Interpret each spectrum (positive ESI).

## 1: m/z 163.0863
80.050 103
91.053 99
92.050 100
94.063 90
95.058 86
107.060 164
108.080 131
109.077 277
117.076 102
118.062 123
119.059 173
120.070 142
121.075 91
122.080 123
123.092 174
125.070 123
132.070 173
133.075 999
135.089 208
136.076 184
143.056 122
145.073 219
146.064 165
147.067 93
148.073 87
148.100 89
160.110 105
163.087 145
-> Ion formula C9H11N2O+; adduct and structure open. May be an in-source fragment. (p = 0.98). It comes off at 107 s.
Peak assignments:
- 163.087: C9H11N2O+ (precursor)
- 136.076: C8H10NO+
- 133.075: C8H9N2+
- 125.070: C6H9N2O+
- 121.075: C7H9N2+
- 109.077: C6H9N2+
- 108.080: C7H10N+
- 107.060: C6H7N2+
- 92.050: C6H6N+
- 91.053: C7H7+
- 80.050: C5H6N+

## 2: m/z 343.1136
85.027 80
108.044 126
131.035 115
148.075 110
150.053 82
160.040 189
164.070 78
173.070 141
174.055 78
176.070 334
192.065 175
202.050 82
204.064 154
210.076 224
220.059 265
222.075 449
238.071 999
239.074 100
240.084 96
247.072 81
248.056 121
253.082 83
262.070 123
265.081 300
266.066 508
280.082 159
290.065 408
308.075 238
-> Ion formula C14H19N2O8+; adduct and structure open. (p = 0.97). It comes off at 113 s.
Peak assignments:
- 308.075: C14H14NO7+
- 290.065: C14H12NO6+
- 280.082: C13H14NO6+
- 266.066: C12H12NO6+
- 265.081: C12H13N2O5+
- 262.070: C13H12NO5+
- 253.082: C11H13N2O5+
- 248.056: C12H10NO5+
- 247.072: C12H11N2O4+
- 238.071: C11H12NO5+
- 222.075: C11H12NO4+
- 220.059: C11H10NO4+
- 210.076: C10H12NO4+
- 204.064: C11H10NO3+
- 202.050: C11H8NO3+
- 192.065: C10H10NO3+
- 176.070: C10H10NO2+
- 174.055: C10H8NO2+
- 173.070: C10H9N2O+
- 164.070: C9H10NO2+
- 160.040: C9H6NO2+
- 148.075: C9H10NO+
- 131.035: C5H7O4+
- 108.044: C6H6NO+
- 85.027: C4H5O2+

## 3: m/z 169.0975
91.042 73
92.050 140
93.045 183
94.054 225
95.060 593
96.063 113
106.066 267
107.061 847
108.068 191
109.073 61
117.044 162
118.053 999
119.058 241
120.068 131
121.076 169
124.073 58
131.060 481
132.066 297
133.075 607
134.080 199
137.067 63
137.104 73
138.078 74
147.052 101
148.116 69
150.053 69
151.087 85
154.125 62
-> Ion C8H13N2O2+, likely [M+H]+ of C8H12N2O2; structure open. Class: Diazines. (p = 0.97). It comes off at 116 s.
Peak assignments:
- 151.087: C8H11N2O+
- 133.075: C8H9N2+
- 121.076: C7H9N2+
- 120.068: C7H8N2+•
- 118.053: C7H6N2+•
- 117.044: C7H5N2+
- 108.068: C6H8N2+•
- 107.061: C6H7N2+
- 106.066: C7H8N+
- 95.060: C5H7N2+
- 93.045: C5H5N2+
- 92.050: C6H6N+

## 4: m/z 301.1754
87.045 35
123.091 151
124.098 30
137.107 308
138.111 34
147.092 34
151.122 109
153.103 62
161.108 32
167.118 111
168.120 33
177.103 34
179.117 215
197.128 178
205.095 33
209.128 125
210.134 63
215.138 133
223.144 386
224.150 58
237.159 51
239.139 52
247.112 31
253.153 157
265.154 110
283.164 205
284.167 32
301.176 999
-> Level 4: C14H24N2O5 | [M+H]+. It comes off at 119 s.
Peak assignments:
- 301.176: C14H25N2O5+ (precursor)
- 283.164: C14H23N2O4+
- 265.154: C14H21N2O3+
- 253.153: C13H21N2O3+
- 239.139: C12H19N2O3+
- 237.159: C13H21N2O2+
- 223.144: C12H19N2O2+
- 215.138: C10H19N2O3+
- 210.134: C8H20NO5+
- 209.128: C11H17N2O2+
- 197.128: C10H17N2O2+
- 179.117: C10H15N2O+
- 167.118: C9H15N2O+
- 153.103: C8H13N2O+
- 151.122: C9H15N2+
- 137.107: C8H13N2+
- 123.091: C7H11N2+
- 87.045: C4H7O2+

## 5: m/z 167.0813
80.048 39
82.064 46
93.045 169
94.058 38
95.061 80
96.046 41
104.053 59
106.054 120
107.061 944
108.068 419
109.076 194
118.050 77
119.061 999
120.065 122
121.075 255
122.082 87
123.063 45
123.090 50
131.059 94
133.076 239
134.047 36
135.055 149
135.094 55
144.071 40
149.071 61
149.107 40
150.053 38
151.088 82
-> Ion C8H11N2O2+, likely [M+H]+ of C8H10N2O2; structure open. (p = 0.77). It comes off at 124 s.
Peak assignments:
- 149.071: C8H9N2O+
- 135.055: C7H7N2O+
- 123.090: C7H11N2+
- 121.075: C7H9N2+
- 119.061: C7H7N2+
- 109.076: C6H9N2+
- 107.061: C6H7N2+
- 106.054: C6H6N2+•
- 95.061: C5H7N2+
- 93.045: C5H5N2+
- 82.064: C5H8N+
Ranked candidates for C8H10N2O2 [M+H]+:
- [(7S)-7,8-dihydro-5H-pyrano[3,4-b]pyrazin-7-yl]methanol, OCC1Cc2nccnc2CO1 (0.17)
- 5,7,8,9-tetrahydrooxepino[3,4-b]pyrazin-8-ol, OC1COCc2nccnc2C1 (0.17)
- none of these (0.66)

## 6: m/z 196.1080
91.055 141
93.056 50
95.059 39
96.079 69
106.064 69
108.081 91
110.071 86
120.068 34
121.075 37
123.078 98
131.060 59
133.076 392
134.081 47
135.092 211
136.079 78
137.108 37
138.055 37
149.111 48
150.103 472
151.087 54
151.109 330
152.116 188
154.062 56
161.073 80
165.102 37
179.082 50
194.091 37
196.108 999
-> Ion formula C9H14N3O2+; adduct and structure open. (p = 1.00). It comes off at 129 s.
Peak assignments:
- 196.108: C9H14N3O2+ (precursor)
- 179.082: C9H11N2O2+
- 154.062: C6H8N3O2+
- 151.109: C8H13N3+•
- 151.087: C8H11N2O+
- 150.103: C8H12N3+
- 138.055: C7H8NO2+
- 137.108: C8H13N2+
- 133.076: C8H9N2+
- 131.060: C8H7N2+
- 123.078: C6H9N3+•
- 121.075: C7H9N2+
- 110.071: C5H8N3+
- 108.081: C7H10N+
- 106.064: C7H8N+
- 93.056: C6H7N+•
- 91.055: C7H7+

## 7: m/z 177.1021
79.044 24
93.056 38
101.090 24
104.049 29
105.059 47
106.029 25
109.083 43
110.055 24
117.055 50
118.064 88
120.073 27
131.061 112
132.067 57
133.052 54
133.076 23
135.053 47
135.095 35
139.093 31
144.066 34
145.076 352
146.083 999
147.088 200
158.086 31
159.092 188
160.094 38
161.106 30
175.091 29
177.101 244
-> Ion C10H13N2O+, likely [M+H]+ of C10H12N2O; structure open. (p = 0.93). It comes off at 137 s.
Peak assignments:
- 177.101: C10H13N2O+ (precursor)
- 159.092: C10H11N2+
- 146.083: C9H10N2+•
- 145.076: C9H9N2+
- 131.061: C8H7N2+
- 118.064: C8H8N+

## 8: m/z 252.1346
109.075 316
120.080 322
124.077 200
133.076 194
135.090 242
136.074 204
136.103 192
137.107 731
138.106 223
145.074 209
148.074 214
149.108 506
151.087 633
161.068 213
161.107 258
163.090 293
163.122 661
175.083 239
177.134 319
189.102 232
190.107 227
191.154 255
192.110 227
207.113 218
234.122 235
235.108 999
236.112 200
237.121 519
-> Ion C12H18N3O3+, likely [M+H]+ of C12H17N3O3; structure open. (p = 0.81). It comes off at 140 s.
Peak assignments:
- 235.108: C12H15N2O3+
- 234.122: C12H16N3O2+
- 207.113: C11H15N2O2+
- 189.102: C11H13N2O+
- 163.122: C10H15N2+
- 161.107: C10H13N2+
- 151.087: C8H11N2O+
- 149.108: C9H13N2+
- 148.074: C9H10NO+
- 137.107: C8H13N2+
- 133.076: C8H9N2+
- 120.080: C8H10N+
- 109.075: C6H9N2+

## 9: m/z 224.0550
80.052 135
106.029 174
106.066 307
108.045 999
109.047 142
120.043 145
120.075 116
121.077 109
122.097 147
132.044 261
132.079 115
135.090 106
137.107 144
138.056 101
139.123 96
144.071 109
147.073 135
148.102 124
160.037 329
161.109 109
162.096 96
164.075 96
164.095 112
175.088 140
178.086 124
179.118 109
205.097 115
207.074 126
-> Ion formula C10H10NO5+; adduct and structure open. (p = 0.91). It comes off at 142 s.
Peak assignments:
- 138.056: C7H8NO2+
- 132.044: C8H6NO+
- 120.043: C7H6NO+
- 108.045: C6H6NO+
- 106.066: C7H8N+
- 106.029: C6H4NO+
Ranked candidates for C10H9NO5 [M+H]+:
- 4-(2-amino-5-hydroxyphenyl)-2,4-dioxobutanoic acid, Nc1ccc(O)cc1C(=O)CC(=O)C(=O)O (0.08)
- 3-(1-carboxyvinyloxy)anthranilic acid, C=C(Oc1cccc(C(=O)O)c1N)C(=O)O (0.06)
- none of these (0.86)

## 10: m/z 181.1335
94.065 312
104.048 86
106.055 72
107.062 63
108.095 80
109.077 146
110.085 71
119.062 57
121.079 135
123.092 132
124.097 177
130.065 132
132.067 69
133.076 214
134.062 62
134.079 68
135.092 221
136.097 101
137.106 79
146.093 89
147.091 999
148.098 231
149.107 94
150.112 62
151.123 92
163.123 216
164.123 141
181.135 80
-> Ion C10H17N2O+, likely [M+H]+ of C10H16N2O; structure open. (p = 0.97). It comes off at 143 s.
Peak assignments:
- 181.135: C10H17N2O+ (precursor)
- 163.123: C10H15N2+
- 151.123: C9H15N2+
- 149.107: C9H13N2+
- 133.076: C8H9N2+
- 123.092: C7H11N2+
- 109.077: C6H9N2+
- 94.065: C6H8N+

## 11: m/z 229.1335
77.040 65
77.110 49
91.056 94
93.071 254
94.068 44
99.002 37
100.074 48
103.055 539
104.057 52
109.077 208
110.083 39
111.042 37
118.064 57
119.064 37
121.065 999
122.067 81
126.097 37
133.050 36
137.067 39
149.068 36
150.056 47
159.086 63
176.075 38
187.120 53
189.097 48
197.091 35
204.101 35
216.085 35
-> Ion C14H17N2O+, likely [M+H]+ of C14H16N2O; structure open. (p = 0.97). It comes off at 146 s.
Peak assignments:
- 121.065: C8H9O+
- 118.064: C8H8N+
- 109.077: C6H9N2+
- 103.055: C8H7+
- 93.071: C7H9+

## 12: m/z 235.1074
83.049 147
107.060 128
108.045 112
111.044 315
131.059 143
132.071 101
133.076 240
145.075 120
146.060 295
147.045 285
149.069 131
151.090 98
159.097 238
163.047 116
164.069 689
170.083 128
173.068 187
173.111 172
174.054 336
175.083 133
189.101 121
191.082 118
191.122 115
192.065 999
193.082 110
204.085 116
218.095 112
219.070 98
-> Ion formula C12H15N2O3+; adduct and structure open. (p = 0.97). It comes off at 154 s.
Peak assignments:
- 192.065: C10H10NO3+
- 191.082: C10H11N2O2+
- 189.101: C11H13N2O+
- 174.054: C10H8NO2+
- 170.083: C11H10N2+•
- 164.069: C9H10NO2+
- 147.045: C9H7O2+
- 146.060: C9H8NO+
- 133.076: C8H9N2+
- 131.059: C8H7N2+
- 111.044: C6H7O2+
- 108.045: C6H6NO+
- 107.060: C6H7N2+
- 83.049: C5H7O+

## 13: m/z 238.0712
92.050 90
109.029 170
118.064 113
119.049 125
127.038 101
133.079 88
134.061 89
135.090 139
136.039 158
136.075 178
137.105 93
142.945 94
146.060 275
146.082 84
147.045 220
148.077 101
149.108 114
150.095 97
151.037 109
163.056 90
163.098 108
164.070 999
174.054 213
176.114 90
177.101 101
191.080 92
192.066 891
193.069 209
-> Ion C11H12NO5+, likely [M+H]+ of C11H11NO5; structure open. (p = 0.83). It comes off at 157 s.
Peak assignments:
- 192.066: C10H10NO3+
- 174.054: C10H8NO2+
- 164.070: C9H10NO2+
- 148.077: C9H10NO+
- 147.045: C9H7O2+
- 146.060: C9H8NO+
- 136.075: C8H10NO+
- 136.039: C7H6NO2+
- 127.038: C6H7O3+
- 119.049: C8H7O+
- 118.064: C8H8N+
- 109.029: C6H5O2+
- 92.050: C6H6N+

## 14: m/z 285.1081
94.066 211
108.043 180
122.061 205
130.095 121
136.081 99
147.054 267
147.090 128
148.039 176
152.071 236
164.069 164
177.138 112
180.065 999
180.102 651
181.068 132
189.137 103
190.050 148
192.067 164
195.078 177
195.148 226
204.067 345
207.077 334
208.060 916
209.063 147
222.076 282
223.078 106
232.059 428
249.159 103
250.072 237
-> Ion formula C12H17N2O6+; adduct and structure open. (p = 0.94). It comes off at 178 s.
Peak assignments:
- 250.072: C12H12NO5+
- 232.059: C12H10NO4+
- 222.076: C11H12NO4+
- 208.060: C10H10NO4+
- 207.077: C10H11N2O3+
- 204.067: C11H10NO3+
- 192.067: C10H10NO3+
- 190.050: C10H8NO3+
- 180.102: C10H14NO2+
- 180.065: C9H10NO3+
- 152.071: C8H10NO2+
- 148.039: C8H6NO2+
- 147.054: C8H7N2O+
- 122.061: C7H8NO+
- 108.043: C6H6NO+
- 94.066: C6H8N+

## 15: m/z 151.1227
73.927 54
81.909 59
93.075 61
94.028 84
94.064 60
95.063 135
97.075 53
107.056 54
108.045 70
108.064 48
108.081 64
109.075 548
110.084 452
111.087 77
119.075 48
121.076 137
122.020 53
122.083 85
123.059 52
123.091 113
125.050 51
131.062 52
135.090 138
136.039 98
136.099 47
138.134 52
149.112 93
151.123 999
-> Ion C9H15N2+, likely [M+H]+ of C9H14N2; structure open. (p = 0.90). It comes off at 180 s.
Peak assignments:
- 151.123: C9H15N2+ (precursor)
- 123.091: C7H11N2+
- 122.083: C7H10N2+•
- 121.076: C7H9N2+
- 109.075: C6H9N2+
- 108.081: C7H10N+
- 97.075: C5H9N2+
- 94.064: C6H8N+
Ranked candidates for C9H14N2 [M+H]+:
- Diethylmethyl pyrazine, CCc1ncc(C)nc1CC (0.22)
- 2-isobutyl-3-methylpyrazine, Cc1nccnc1CC(C)C (0.10)
- 2,5-diethyl-3-methylpyrazine, CCc1cnc(CC)c(C)n1 (0.10)
- none of these (0.58)

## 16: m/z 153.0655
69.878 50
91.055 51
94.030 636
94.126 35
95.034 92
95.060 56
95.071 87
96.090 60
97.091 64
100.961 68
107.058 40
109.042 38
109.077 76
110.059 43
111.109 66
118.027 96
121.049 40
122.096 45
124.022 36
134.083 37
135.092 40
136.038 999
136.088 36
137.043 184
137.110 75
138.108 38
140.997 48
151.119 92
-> Ion C7H9N2O2+, likely [M+H]+ of C7H8N2O2; structure open. (p = 0.92). It comes off at 185 s.
Peak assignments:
- 136.038: C7H6NO2+
- 110.059: C6H8NO+
- 109.077: C6H9N2+
- 95.060: C5H7N2+

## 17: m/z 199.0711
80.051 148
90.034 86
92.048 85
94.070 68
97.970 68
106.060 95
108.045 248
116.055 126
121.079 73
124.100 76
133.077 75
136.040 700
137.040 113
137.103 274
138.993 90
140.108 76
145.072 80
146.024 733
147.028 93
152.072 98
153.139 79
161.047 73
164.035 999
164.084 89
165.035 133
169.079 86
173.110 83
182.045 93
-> Ion formula C8H11N2O4+; adduct and structure open. (p = 0.99). It comes off at 188 s.
Peak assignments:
- 182.045: C8H8NO4+
- 164.035: C8H6NO3+
- 136.040: C7H6NO2+
- 108.045: C6H6NO+
- 90.034: C6H4N+
Ranked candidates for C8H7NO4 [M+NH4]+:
- 3-Aminophthalic acid, Nc1cccc(C(=O)O)c1C(=O)O (0.15)
- none of these (0.85)

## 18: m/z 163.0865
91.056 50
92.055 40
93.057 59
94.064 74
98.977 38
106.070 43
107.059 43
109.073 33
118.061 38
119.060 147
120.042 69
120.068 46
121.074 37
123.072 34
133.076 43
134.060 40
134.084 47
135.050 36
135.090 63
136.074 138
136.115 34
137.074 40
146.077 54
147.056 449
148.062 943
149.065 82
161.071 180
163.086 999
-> Ion formula C9H11N2O+; adduct and structure open. (p = 0.96). It comes off at 198 s.
Peak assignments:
- 163.086: C9H11N2O+ (precursor)
- 148.062: C8H8N2O+•
- 147.056: C8H7N2O+
- 134.060: C8H8NO+
- 133.076: C8H9N2+
- 119.060: C7H7N2+
- 107.059: C6H7N2+
- 94.064: C6H8N+

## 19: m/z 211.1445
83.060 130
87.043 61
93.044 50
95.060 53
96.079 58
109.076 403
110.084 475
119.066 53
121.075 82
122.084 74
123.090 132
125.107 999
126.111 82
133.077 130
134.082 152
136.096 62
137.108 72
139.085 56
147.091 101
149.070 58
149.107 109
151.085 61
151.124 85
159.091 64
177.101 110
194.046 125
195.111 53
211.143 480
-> Ion C11H19N2O2+, likely [M+H]+ of C11H18N2O2; structure open. (p = 0.92). It comes off at 202 s.
Peak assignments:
- 211.143: C11H19N2O2+ (precursor)
- 195.111: C10H15N2O2+
- 177.101: C10H13N2O+
- 159.091: C10H11N2+
- 151.124: C9H15N2+
- 149.107: C9H13N2+
- 149.070: C8H9N2O+
- 137.108: C8H13N2+
- 133.077: C8H9N2+
- 125.107: C7H13N2+
- 123.090: C7H11N2+
- 121.075: C7H9N2+
- 109.076: C6H9N2+
- 95.060: C5H7N2+
- 93.044: C5H5N2+
- 87.043: C4H7O2+
- 83.060: C4H7N2+

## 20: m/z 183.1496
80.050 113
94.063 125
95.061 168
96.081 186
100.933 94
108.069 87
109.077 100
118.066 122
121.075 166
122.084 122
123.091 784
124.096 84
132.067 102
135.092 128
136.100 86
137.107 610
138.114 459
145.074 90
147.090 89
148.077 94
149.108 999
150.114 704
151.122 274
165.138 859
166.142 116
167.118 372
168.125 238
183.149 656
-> Ion formula C10H19N2O+; adduct and structure open. Class: Azoles. (p = 1.00). It comes off at 202 s.
Peak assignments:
- 183.149: C10H19N2O+ (precursor)
- 167.118: C9H15N2O+
- 165.138: C10H17N2+
- 151.122: C9H15N2+
- 150.114: C9H14N2+•
- 149.108: C9H13N2+
- 137.107: C8H13N2+
- 123.091: C7H11N2+
- 122.084: C7H10N2+•
- 121.075: C7H9N2+
- 109.077: C6H9N2+
- 96.081: C6H10N+
- 95.061: C5H7N2+
- 80.050: C5H6N+

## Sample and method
Organism: Solanum tuberosum
Instrument: maXis Impact
Study design: Metabolites of potato tubers were profiled by C18 LC-MS/MS in positive mode. Six potato types with white, red or purple flesh were compared after six processing methods (raw, baked, fried, chipped, microwaved, steamed), with three replicates each.
Sample: strain: Russet Burbank; treatment: Chips; material: potato tuber; flesh color: White; method: C18 reversed-phase, positive polarity, maXis Impact
Data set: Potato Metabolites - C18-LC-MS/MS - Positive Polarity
